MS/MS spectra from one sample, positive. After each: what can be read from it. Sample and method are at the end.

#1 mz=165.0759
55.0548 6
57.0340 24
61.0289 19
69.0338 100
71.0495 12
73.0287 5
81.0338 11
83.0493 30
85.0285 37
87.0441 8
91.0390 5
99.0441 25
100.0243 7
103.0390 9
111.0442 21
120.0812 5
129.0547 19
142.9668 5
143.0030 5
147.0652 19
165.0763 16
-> Ion formula C6H13O5+; adduct and structure open. (p = 1.00). It comes off at 0.4 min.
Annotated peaks: 55.0548: C4H7+ loss of C2H6O5 | 57.0340: C3H5O+ loss of C3H8O4 | 61.0289: C2H5O2+ loss of C4H8O3 | 69.0338: C4H5O+ loss of C2H8O4 | 71.0495: C4H7O+ loss of C2H6O4 | 73.0287: C3H5O2+ loss of C3H8O3 | 81.0338: C5H5O+ loss of CH8O4 | 83.0493: C5H7O+ loss of CH6O4 | 85.0285: C4H5O2+ loss of C2H8O3 | 87.0441: C4H7O2+ loss of C2H6O3 | 91.0390: C3H7O3+ loss of C3H6O2 | 99.0441: C5H7O2+ loss of CH6O3 | 103.0390: C4H7O3+ loss of C2H6O2 | 111.0442: C6H7O2+ loss of 3 H2O | 129.0547: C6H9O3+ loss of 2 H2O | 147.0652: C6H11O4+ loss of H2O | 165.0763: precursor

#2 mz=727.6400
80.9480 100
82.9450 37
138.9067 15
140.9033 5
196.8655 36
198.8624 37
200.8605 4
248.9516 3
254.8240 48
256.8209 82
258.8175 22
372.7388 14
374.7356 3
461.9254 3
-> Unknown. It comes off at 0.3 min.

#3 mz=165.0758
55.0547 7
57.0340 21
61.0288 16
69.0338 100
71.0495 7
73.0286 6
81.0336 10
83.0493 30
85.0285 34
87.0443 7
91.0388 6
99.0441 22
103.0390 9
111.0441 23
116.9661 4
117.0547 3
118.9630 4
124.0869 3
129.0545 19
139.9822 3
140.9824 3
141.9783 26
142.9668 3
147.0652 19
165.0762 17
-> Ion formula C6H13O5+; adduct and structure open. (p = 1.00). It comes off at 1.2 min.
Annotated peaks: 55.0547: C4H7+ loss of C2H6O5 | 57.0340: C3H5O+ loss of C3H8O4 | 61.0288: C2H5O2+ loss of C4H8O3 | 69.0338: C4H5O+ loss of C2H8O4 | 71.0495: C4H7O+ loss of C2H6O4 | 73.0286: C3H5O2+ loss of C3H8O3 | 81.0336: C5H5O+ loss of CH8O4 | 83.0493: C5H7O+ loss of CH6O4 | 85.0285: C4H5O2+ loss of C2H8O3 | 87.0443: C4H7O2+ loss of C2H6O3 | 91.0388: C3H7O3+ loss of C3H6O2 | 99.0441: C5H7O2+ loss of CH6O3 | 103.0390: C4H7O3+ loss of C2H6O2 | 111.0441: C6H7O2+ loss of 3 H2O | 129.0545: C6H9O3+ loss of 2 H2O | 147.0652: C6H11O4+ loss of H2O | 165.0762: precursor

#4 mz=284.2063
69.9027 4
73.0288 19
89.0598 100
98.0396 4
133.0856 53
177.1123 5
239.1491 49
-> Likely formula C12H26O6 ([M+NH4]+, ion C12H30NO6+). (p = 0.91). It comes off at 0.7 min.
Annotated peaks: 73.0288: C3H5O2+ | 89.0598: C4H9O2+ loss of C8H21NO4 | 133.0856: C6H13O3+ loss of C6H17NO3 | 239.1491: C10H23O6+ loss of C2H7N
Chance of each structure for C12H26O6 [M+NH4]+: 3,6,9,12,15-Pentaoxaheptadecan-1-ol, CCOCCOCCOCCOCCOCCO (54%) | not listed (46%)

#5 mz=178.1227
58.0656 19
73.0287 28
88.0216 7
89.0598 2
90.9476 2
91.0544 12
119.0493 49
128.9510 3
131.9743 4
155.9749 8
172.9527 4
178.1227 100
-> Ion formula C11H16NO+; adduct and structure open. (p = 1.00). It comes off at 1.5 min.
Annotated peaks: 58.0656: C3H8N+ loss of C8H8O | 91.0544: C7H7+ loss of C4H9NO | 119.0493: C8H7O+ loss of C3H9N | 178.1227: precursor
Chance of each structure for C11H16NO [M]+: trimethyl(phenacyl)azanium, C[N+](C)(C)CC(=O)c1ccccc1 (40%) | (2-formylphenyl)methyl-trimethylazanium, C[N+](C)(C)Cc1ccccc1C=O (14%) | (3-formylphenyl)methyl-trimethylazanium, C[N+](C)(C)Cc1cccc(C=O)c1 (10%) | (4-formylphenyl)methyl-trimethylazanium, C[N+](C)(C)Cc1ccc(C=O)cc1 (3%) | not listed (33%)

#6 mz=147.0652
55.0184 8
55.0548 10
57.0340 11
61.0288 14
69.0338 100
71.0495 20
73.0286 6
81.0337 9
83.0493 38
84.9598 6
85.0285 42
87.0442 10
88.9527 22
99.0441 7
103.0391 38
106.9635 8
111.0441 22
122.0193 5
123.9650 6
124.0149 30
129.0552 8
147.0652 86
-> Ion formula C6H11O4+; adduct and structure open. Possibly formed in the source. (p = 1.00). It comes off at 0.7 min.
Annotated peaks: 55.0184: C3H3O+ loss of C3H8O3 | 55.0548: C4H7+ loss of C2H4O4 | 57.0340: C3H5O+ loss of C3H6O3 | 61.0288: C2H5O2+ loss of C4H6O2 | 69.0338: C4H5O+ loss of C2H6O3 | 71.0495: C4H7O+ loss of C2H4O3 | 73.0286: C3H5O2+ loss of C3H6O2 | 81.0337: C5H5O+ loss of CH6O3 | 83.0493: C5H7O+ loss of CH2O2 + H2O | 85.0285: C4H5O2+ loss of C2H6O2 | 87.0442: C4H7O2+ loss of C2H4O2 | 99.0441: C5H7O2+ loss of CH4O2 | 103.0391: C4H7O3+ loss of C2H4O | 111.0441: C6H7O2+ loss of 2 H2O | 129.0552: C6H9O3+ loss of H2O | 147.0652: precursor

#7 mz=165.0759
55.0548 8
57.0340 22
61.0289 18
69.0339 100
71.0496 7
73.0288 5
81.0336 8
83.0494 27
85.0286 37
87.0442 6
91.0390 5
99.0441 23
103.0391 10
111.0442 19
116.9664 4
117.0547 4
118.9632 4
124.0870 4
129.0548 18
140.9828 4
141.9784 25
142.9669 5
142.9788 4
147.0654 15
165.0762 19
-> Ion formula C6H13O5+; adduct and structure open. (p = 1.00). It comes off at 1.4 min.
Annotated peaks: 55.0548: C4H7+ loss of C2H6O5 | 57.0340: C3H5O+ loss of C3H8O4 | 61.0289: C2H5O2+ loss of C4H8O3 | 69.0339: C4H5O+ loss of C2H8O4 | 71.0496: C4H7O+ loss of C2H6O4 | 73.0288: C3H5O2+ loss of C3H8O3 | 81.0336: C5H5O+ loss of CH8O4 | 83.0494: C5H7O+ loss of CH6O4 | 85.0286: C4H5O2+ loss of C2H8O3 | 87.0442: C4H7O2+ loss of C2H6O3 | 91.0390: C3H7O3+ loss of C3H6O2 | 99.0441: C5H7O2+ loss of CH6O3 | 103.0391: C4H7O3+ loss of C2H6O2 | 111.0442: C6H7O2+ loss of 3 H2O | 129.0548: C6H9O3+ loss of 2 H2O | 147.0654: C6H11O4+ loss of H2O | 165.0762: precursor
Chance of each structure: Mannitol, OCC(O)C(O)C(O)C(O)CO as [M+H-H2O]+ (30%) | 1,5-anhydro-glucitol, OCC1OCC(O)C(O)C1O as [M+H]+ (8%) | 2-(hydroxymethyl)pentane-1,2,3,4,5-pentol, OCC(O)C(O)C(O)(CO)CO as [M+H-H2O]+ (4%) | OCC(O)C(O)C(O)CC(O)O as [M+H-H2O]+ (in silico) (3%) | not listed (55%)

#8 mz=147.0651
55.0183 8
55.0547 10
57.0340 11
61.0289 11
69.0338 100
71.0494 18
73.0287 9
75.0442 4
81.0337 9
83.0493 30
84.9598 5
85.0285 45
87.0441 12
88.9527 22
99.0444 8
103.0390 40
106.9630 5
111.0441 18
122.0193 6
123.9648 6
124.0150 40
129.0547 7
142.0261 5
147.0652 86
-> Ion formula C6H11O4+; adduct and structure open. Possibly formed in the source. (p = 1.00). It comes off at 0.9 min.
Annotated peaks: 55.0183: C3H3O+ loss of C3H8O3 | 55.0547: C4H7+ loss of C2H4O4 | 57.0340: C3H5O+ loss of C3H6O3 | 61.0289: C2H5O2+ loss of C4H6O2 | 69.0338: C4H5O+ loss of C2H6O3 | 71.0494: C4H7O+ loss of C2H4O3 | 73.0287: C3H5O2+ loss of C3H6O2 | 75.0442: C3H7O2+ loss of C3H4O2 | 81.0337: C5H5O+ loss of CH6O3 | 83.0493: C5H7O+ loss of CH2O2 + H2O | 85.0285: C4H5O2+ loss of C2H6O2 | 87.0441: C4H7O2+ loss of C2H4O2 | 99.0444: C5H7O2+ loss of CH4O2 | 103.0390: C4H7O3+ loss of C2H4O | 111.0441: C6H7O2+ loss of 2 H2O | 129.0547: C6H9O3+ loss of H2O | 147.0652: precursor

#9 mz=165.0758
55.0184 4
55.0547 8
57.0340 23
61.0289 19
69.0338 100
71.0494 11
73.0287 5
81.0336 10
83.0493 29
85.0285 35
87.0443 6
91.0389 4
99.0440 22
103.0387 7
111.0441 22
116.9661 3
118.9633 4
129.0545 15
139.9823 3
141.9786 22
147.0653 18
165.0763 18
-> Ion formula C6H13O5+; adduct and structure open. Likely class: Organooxygen compounds. (p = 1.00). It comes off at 0.8 min.
Annotated peaks: 55.0184: C3H3O+ loss of C3H10O4 | 55.0547: C4H7+ loss of C2H6O5 | 57.0340: C3H5O+ loss of C3H8O4 | 61.0289: C2H5O2+ loss of C4H8O3 | 69.0338: C4H5O+ loss of C2H8O4 | 71.0494: C4H7O+ loss of C2H6O4 | 73.0287: C3H5O2+ loss of C3H8O3 | 81.0336: C5H5O+ loss of CH8O4 | 83.0493: C5H7O+ loss of CH6O4 | 85.0285: C4H5O2+ loss of C2H8O3 | 87.0443: C4H7O2+ loss of C2H6O3 | 91.0389: C3H7O3+ loss of C3H6O2 | 99.0440: C5H7O2+ loss of CH6O3 | 103.0387: C4H7O3+ loss of C2H6O2 | 111.0441: C6H7O2+ loss of 3 H2O | 129.0545: C6H9O3+ loss of 2 H2O | 147.0653: C6H11O4+ loss of H2O | 165.0763: precursor

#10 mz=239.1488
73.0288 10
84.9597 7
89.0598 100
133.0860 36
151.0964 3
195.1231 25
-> Ion formula C10H23O6+; adduct and structure open. Likely class: Organooxygen compounds. (p = 1.00). It comes off at 0.4 min.
Annotated peaks: 73.0288: C3H5O2+ loss of C7H18O4 | 89.0598: C4H9O2+ loss of C6H14O4 | 133.0860: C6H13O3+ loss of C4H10O3 | 195.1231: C8H19O5+ loss of C2H4O

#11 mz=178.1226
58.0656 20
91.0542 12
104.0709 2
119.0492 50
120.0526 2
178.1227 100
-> Ion formula C11H16NO+; adduct and structure open. Likely class: Benzene and substituted derivatives. (p = 1.00). It comes off at 0.3 min.
Annotated peaks: 58.0656: C3H8N+ loss of C8H8O | 91.0542: C7H7+ loss of C4H9NO | 119.0492: C8H7O+ loss of C3H9N | 178.1227: precursor
Chance of each structure for C11H16NO [M]+: (3-formylphenyl)methyl-trimethylazanium, C[N+](C)(C)Cc1cccc(C=O)c1 (23%) | (2-formylphenyl)methyl-trimethylazanium, C[N+](C)(C)Cc1ccccc1C=O (23%) | trimethyl(phenacyl)azanium, C[N+](C)(C)CC(=O)c1ccccc1 (16%) | (4-formylphenyl)methyl-trimethylazanium, C[N+](C)(C)Cc1ccc(C=O)cc1 (4%) | not listed (34%)

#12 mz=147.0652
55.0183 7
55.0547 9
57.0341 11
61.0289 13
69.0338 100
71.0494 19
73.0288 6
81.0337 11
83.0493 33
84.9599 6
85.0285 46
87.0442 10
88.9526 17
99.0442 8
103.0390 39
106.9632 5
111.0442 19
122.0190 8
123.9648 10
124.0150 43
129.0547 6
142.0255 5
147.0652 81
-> Ion formula C6H11O4+; adduct and structure open. Possibly formed in the source. (p = 1.00). It comes off at 1.4 min.
Annotated peaks: 55.0183: C3H3O+ loss of C3H8O3 | 55.0547: C4H7+ loss of C2H4O4 | 57.0341: C3H5O+ loss of C3H6O3 | 61.0289: C2H5O2+ loss of C4H6O2 | 69.0338: C4H5O+ loss of C2H6O3 | 71.0494: C4H7O+ loss of C2H4O3 | 73.0288: C3H5O2+ loss of C3H6O2 | 81.0337: C5H5O+ loss of CH6O3 | 83.0493: C5H7O+ loss of CH2O2 + H2O | 85.0285: C4H5O2+ loss of C2H6O2 | 87.0442: C4H7O2+ loss of C2H4O2 | 99.0442: C5H7O2+ loss of CH4O2 | 103.0390: C4H7O3+ loss of C2H4O | 111.0442: C6H7O2+ loss of 2 H2O | 129.0547: C6H9O3+ loss of H2O | 147.0652: precursor

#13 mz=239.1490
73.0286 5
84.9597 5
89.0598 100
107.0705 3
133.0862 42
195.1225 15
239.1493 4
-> Ion formula C10H23O6+; adduct and structure open. Likely class: Organooxygen compounds. (p = 1.00). It comes off at 1.6 min.
Annotated peaks: 73.0286: C3H5O2+ loss of C7H18O4 | 89.0598: C4H9O2+ loss of C6H14O4 | 133.0862: C6H13O3+ loss of C4H10O3 | 195.1225: C8H19O5+ loss of C2H4O | 239.1493: precursor

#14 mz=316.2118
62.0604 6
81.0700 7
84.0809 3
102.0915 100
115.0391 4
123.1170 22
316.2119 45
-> Likely formula C16H29NO5 ([M+H]+, ion C16H30NO5+). (p = 0.91). It comes off at 1.5 min.
Annotated peaks: 62.0604: C2H8NO+ | 81.0700: C6H9+ | 102.0915: C5H12NO+ | 115.0391: C5H7O3+ | 123.1170: C9H15+ loss of C7H15NO5 | 316.2119: precursor
Chance of each structure for C16H29NO5 [M+H]+: COC(=O)CCC(=O)OCCN1C(C)(C)CC(O)CC1(C)C (11%) | CC1(C)CC(OC(=O)CCCC(=O)O)CC(C)(C)N1CCO (in silico) (3%) | COC(=O)CCC(=O)OC1CC(C)(C)N(CCO)C(C)(C)C1 (in silico) (3%) | not listed (83%)

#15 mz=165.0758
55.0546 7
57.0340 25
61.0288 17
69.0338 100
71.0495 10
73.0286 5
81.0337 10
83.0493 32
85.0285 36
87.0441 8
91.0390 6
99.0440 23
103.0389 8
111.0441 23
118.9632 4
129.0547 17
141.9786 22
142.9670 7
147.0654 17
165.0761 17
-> Ion formula C6H13O5+; adduct and structure open. (p = 1.00). It comes off at 0.2 min.
Annotated peaks: 55.0546: C4H7+ loss of C2H6O5 | 57.0340: C3H5O+ loss of C3H8O4 | 61.0288: C2H5O2+ loss of C4H8O3 | 69.0338: C4H5O+ loss of C2H8O4 | 71.0495: C4H7O+ loss of C2H6O4 | 73.0286: C3H5O2+ loss of C3H8O3 | 81.0337: C5H5O+ loss of CH8O4 | 83.0493: C5H7O+ loss of CH6O4 | 85.0285: C4H5O2+ loss of C2H8O3 | 87.0441: C4H7O2+ loss of C2H6O3 | 91.0390: C3H7O3+ loss of C3H6O2 | 99.0440: C5H7O2+ loss of CH6O3 | 103.0389: C4H7O3+ loss of C2H6O2 | 111.0441: C6H7O2+ loss of 3 H2O | 129.0547: C6H9O3+ loss of 2 H2O | 147.0654: C6H11O4+ loss of H2O | 165.0761: precursor

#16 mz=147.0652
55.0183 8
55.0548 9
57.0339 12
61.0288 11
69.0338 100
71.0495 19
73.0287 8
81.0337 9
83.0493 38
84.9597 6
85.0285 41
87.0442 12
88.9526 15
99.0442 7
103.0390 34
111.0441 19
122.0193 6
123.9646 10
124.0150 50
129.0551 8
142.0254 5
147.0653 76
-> Ion formula C6H11O4+; adduct and structure open. Possibly formed in the source. (p = 1.00). It comes off at 1.6 min.
Annotated peaks: 55.0183: C3H3O+ loss of C3H8O3 | 55.0548: C4H7+ loss of C2H4O4 | 57.0339: C3H5O+ loss of C3H6O3 | 61.0288: C2H5O2+ loss of C4H6O2 | 69.0338: C4H5O+ loss of C2H6O3 | 71.0495: C4H7O+ loss of C2H4O3 | 73.0287: C3H5O2+ loss of C3H6O2 | 81.0337: C5H5O+ loss of CH6O3 | 83.0493: C5H7O+ loss of CH2O2 + H2O | 85.0285: C4H5O2+ loss of C2H6O2 | 87.0442: C4H7O2+ loss of C2H4O2 | 99.0442: C5H7O2+ loss of CH4O2 | 103.0390: C4H7O3+ loss of C2H4O | 111.0441: C6H7O2+ loss of 2 H2O | 129.0551: C6H9O3+ loss of H2O | 147.0653: precursor

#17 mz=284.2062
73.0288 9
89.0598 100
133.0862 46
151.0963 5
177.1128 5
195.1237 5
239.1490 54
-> Likely formula C12H26O6 ([M+NH4]+, ion C12H30NO6+). Likely class: Organooxygen compounds. (p = 0.92). It comes off at 1.0 min.
Annotated peaks: 73.0288: C3H5O2+ | 89.0598: C4H9O2+ loss of C8H21NO4 | 133.0862: C6H13O3+ loss of C6H17NO3 | 151.0963: C6H15O4+ loss of C6H15NO2 | 195.1237: C8H19O5+ loss of C4H11NO | 239.1490: C10H23O6+ loss of C2H7N
Chance of each structure for C12H26O6 [M+NH4]+: 3,6,9,12,15-Pentaoxaheptadecan-1-ol, CCOCCOCCOCCOCCOCCO (54%) | not listed (46%)

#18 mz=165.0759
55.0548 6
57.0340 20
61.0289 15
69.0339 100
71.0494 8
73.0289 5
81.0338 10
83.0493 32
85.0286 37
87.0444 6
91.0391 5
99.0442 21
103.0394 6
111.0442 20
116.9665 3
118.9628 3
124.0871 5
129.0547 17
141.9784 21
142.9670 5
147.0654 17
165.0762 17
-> Ion formula C6H13O5+; adduct and structure open. Likely class: Organooxygen compounds. (p = 1.00). It comes off at 1.5 min.
Annotated peaks: 55.0548: C4H7+ loss of C2H6O5 | 57.0340: C3H5O+ loss of C3H8O4 | 61.0289: C2H5O2+ loss of C4H8O3 | 69.0339: C4H5O+ loss of C2H8O4 | 71.0494: C4H7O+ loss of C2H6O4 | 73.0289: C3H5O2+ loss of C3H8O3 | 81.0338: C5H5O+ loss of CH8O4 | 83.0493: C5H7O+ loss of CH6O4 | 85.0286: C4H5O2+ loss of C2H8O3 | 87.0444: C4H7O2+ loss of C2H6O3 | 91.0391: C3H7O3+ loss of C3H6O2 | 99.0442: C5H7O2+ loss of CH6O3 | 103.0394: C4H7O3+ loss of C2H6O2 | 111.0442: C6H7O2+ loss of 3 H2O | 129.0547: C6H9O3+ loss of 2 H2O | 147.0654: C6H11O4+ loss of H2O | 165.0762: precursor

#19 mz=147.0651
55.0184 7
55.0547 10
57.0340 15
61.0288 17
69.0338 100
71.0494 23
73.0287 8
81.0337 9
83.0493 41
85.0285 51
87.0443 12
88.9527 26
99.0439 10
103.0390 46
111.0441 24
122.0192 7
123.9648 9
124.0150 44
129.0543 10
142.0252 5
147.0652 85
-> Ion formula C6H11O4+; adduct and structure open. Possibly formed in the source. (p = 1.00). It comes off at 1.1 min.
Annotated peaks: 55.0184: C3H3O+ loss of C3H8O3 | 55.0547: C4H7+ loss of C2H4O4 | 57.0340: C3H5O+ loss of C3H6O3 | 61.0288: C2H5O2+ loss of C4H6O2 | 69.0338: C4H5O+ loss of C2H6O3 | 71.0494: C4H7O+ loss of C2H4O3 | 73.0287: C3H5O2+ loss of C3H6O2 | 81.0337: C5H5O+ loss of CH6O3 | 83.0493: C5H7O+ loss of CH2O2 + H2O | 85.0285: C4H5O2+ loss of C2H6O2 | 87.0443: C4H7O2+ loss of C2H4O2 | 99.0439: C5H7O2+ loss of CH4O2 | 103.0390: C4H7O3+ loss of C2H4O | 111.0441: C6H7O2+ loss of 2 H2O | 129.0543: C6H9O3+ loss of H2O | 147.0652: precursor

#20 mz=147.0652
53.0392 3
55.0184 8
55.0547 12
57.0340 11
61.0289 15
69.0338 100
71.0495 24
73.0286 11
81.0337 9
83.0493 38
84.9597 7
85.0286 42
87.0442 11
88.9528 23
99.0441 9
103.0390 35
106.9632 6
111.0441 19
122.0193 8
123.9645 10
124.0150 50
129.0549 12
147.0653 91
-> Ion formula C6H11O4+; adduct and structure open. Possibly formed in the source. (p = 1.00). It comes off at 1.2 min.
Annotated peaks: 55.0184: C3H3O+ loss of C3H8O3 | 55.0547: C4H7+ loss of C2H4O4 | 57.0340: C3H5O+ loss of C3H6O3 | 61.0289: C2H5O2+ loss of C4H6O2 | 69.0338: C4H5O+ loss of C2H6O3 | 71.0495: C4H7O+ loss of C2H4O3 | 73.0286: C3H5O2+ loss of C3H6O2 | 81.0337: C5H5O+ loss of CH6O3 | 83.0493: C5H7O+ loss of CH2O2 + H2O | 85.0286: C4H5O2+ loss of C2H6O2 | 87.0442: C4H7O2+ loss of C2H4O2 | 99.0441: C5H7O2+ loss of CH4O2 | 103.0390: C4H7O3+ loss of C2H4O | 111.0441: C6H7O2+ loss of 2 H2O | 129.0549: C6H9O3+ loss of H2O | 147.0653: precursor

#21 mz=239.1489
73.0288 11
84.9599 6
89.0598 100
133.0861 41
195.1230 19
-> Ion formula C10H23O6+; adduct and structure open. Likely class: Organooxygen compounds. Possibly formed in the source. (p = 1.00). It comes off at 0.8 min.
Annotated peaks: 73.0288: C3H5O2+ loss of C7H18O4 | 89.0598: C4H9O2+ loss of C6H14O4 | 133.0861: C6H13O3+ loss of C4H10O3 | 195.1230: C8H19O5+ loss of C2H4O

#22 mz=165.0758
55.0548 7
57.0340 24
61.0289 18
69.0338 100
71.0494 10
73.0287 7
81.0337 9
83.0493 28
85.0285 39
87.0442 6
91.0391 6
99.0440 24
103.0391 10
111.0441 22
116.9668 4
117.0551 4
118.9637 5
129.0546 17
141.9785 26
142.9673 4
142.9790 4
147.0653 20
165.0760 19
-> Ion formula C6H13O5+; adduct and structure open. Likely class: Organooxygen compounds. (p = 1.00). It comes off at 1.0 min.
Annotated peaks: 55.0548: C4H7+ loss of C2H6O5 | 57.0340: C3H5O+ loss of C3H8O4 | 61.0289: C2H5O2+ loss of C4H8O3 | 69.0338: C4H5O+ loss of C2H8O4 | 71.0494: C4H7O+ loss of C2H6O4 | 73.0287: C3H5O2+ loss of C3H8O3 | 81.0337: C5H5O+ loss of CH8O4 | 83.0493: C5H7O+ loss of CH6O4 | 85.0285: C4H5O2+ loss of C2H8O3 | 87.0442: C4H7O2+ loss of C2H6O3 | 91.0391: C3H7O3+ loss of C3H6O2 | 99.0440: C5H7O2+ loss of CH6O3 | 103.0391: C4H7O3+ loss of C2H6O2 | 111.0441: C6H7O2+ loss of 3 H2O | 129.0546: C6H9O3+ loss of 2 H2O | 147.0653: C6H11O4+ loss of H2O | 165.0760: precursor

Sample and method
Source given for the study: environmental samples
Acquired on: Q Exactive
Study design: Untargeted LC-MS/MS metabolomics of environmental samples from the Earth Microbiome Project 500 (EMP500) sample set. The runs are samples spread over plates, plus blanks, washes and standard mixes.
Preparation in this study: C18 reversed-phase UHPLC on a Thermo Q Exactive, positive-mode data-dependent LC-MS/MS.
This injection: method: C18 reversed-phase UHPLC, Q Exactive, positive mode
Data set: EMP 500 Metabolomics
Accession: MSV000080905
